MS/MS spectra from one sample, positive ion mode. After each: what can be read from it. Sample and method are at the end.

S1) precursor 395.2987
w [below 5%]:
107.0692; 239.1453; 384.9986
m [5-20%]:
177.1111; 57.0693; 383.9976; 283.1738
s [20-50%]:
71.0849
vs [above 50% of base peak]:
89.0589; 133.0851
Likely formula C20H42O7 ([M+H]+, ion C20H43O7+). (p = 0.94). tR 8.6 min.
Structure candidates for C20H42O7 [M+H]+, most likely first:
CCCCCCCCOCCOCCOCCOCCOCCOCCO 46%
something else 54%
Peaks:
57.0693 C4H9+
71.0849 C5H11+
89.0589 C4H9O2+
107.0692 C4H11O3+
133.0851 C6H13O3+
177.1111 C8H17O4+
283.1738 C12H27O7+

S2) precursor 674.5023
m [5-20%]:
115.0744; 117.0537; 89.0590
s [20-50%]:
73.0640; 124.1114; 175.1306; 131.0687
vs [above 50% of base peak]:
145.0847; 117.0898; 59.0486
The ion is C33H72NO12+. (p = 0.98). tR 8.7 min.
Peaks:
59.0486 C3H7O+
73.0640 C4H9O+
89.0590 C4H9O2+
115.0744 C6H11O2+
117.0537 C5H9O3+
117.0898 C6H13O2+
131.0687 C6H11O3+
145.0847 C7H13O3+

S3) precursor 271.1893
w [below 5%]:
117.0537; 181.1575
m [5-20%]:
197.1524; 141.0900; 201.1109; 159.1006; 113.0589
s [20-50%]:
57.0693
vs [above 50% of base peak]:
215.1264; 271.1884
Likely formula C15H26O4 ([M+H]+, ion C15H27O4+). (p = 0.87). tR 9.0 min.
Peaks:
57.0693 C4H9+
113.0589 C6H9O2+
141.0900 C8H13O2+
159.1006 C8H15O3+
197.1524 C12H21O2+
201.1109 C10H17O4+
215.1264 C11H19O4+
271.1884 C15H27O4+ precursor

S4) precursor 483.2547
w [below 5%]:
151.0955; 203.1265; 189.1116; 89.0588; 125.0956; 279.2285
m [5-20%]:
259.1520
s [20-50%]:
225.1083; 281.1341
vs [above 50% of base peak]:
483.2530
Likely formula C23H40O9 ([M+Na]+, ion C23H40NaO9+). Likely class: Glycerolipids. (p = 0.97). tR 9.0 min.
Peaks:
151.0955 C6H15O4+
189.1116 C9H17O4+
203.1265 C10H19O4+
225.1083 C10H18NaO4+
259.1520 C13H23O5+
281.1341 C13H22NaO5+
483.2530 C23H40NaO9+ precursor

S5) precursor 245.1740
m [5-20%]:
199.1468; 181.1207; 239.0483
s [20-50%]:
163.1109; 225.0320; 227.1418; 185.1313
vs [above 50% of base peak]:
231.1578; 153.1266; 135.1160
Likely formula C13H24O4 ([M+H]+, ion C13H25O4+). (p = 0.91). tR 9.2 min.
Structure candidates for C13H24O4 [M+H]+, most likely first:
Brassylic acid, O=C(O)CCCCCCCCCCCC(=O)O 11%
Dimethyl undecanedioate, COC(=O)CCCCCCCCCC(=O)OC 3%
something else 86%
Peaks:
135.1160 C10H15+
153.1266 C10H17O+
163.1109 C11H15O+
181.1207 C11H17O2+
231.1578 C12H23O4+

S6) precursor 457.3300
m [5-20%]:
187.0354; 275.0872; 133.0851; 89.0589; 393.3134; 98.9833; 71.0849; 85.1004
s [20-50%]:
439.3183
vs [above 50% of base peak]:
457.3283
The ion is C29H45O4+. (p = 0.94). tR 9.2 min.
Peaks:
71.0849 C5H11+
85.1004 C6H13+
393.3134 C28H41O+
439.3183 C29H43O3+
457.3283 C29H45O4+ precursor

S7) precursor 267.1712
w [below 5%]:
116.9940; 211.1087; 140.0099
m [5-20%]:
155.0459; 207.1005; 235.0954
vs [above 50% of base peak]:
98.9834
[M+H]+ of C12H27O4P: Tributyl phosphate, CCCCOP(=O)(OCCCC)OCCCC. (p = 0.90). tR 9.3 min.
Structure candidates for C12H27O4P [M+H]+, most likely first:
Tributyl phosphate, CCCCOP(=O)(OCCCC)OCCCC 90%
something else 10%
Peaks:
98.9834 H4O4P+
155.0459 C4H12O4P+

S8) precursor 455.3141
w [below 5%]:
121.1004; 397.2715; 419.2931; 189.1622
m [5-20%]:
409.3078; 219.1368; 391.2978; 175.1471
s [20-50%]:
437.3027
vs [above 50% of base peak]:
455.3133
The ion is C29H43O4+. (p = 0.99). tR 9.5 min.
Peaks:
121.1004 C9H13+
175.1471 C13H19+
189.1622 C14H21+
219.1368 C14H19O2+
391.2978 C28H39O+
397.2715 C26H37O3+
409.3078 C28H41O2+
437.3027 C29H41O3+
455.3133 C29H43O4+ precursor

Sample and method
Source given for the study: environmental samples
Mass spectrometer: LTQ Orbitrap Elite
Study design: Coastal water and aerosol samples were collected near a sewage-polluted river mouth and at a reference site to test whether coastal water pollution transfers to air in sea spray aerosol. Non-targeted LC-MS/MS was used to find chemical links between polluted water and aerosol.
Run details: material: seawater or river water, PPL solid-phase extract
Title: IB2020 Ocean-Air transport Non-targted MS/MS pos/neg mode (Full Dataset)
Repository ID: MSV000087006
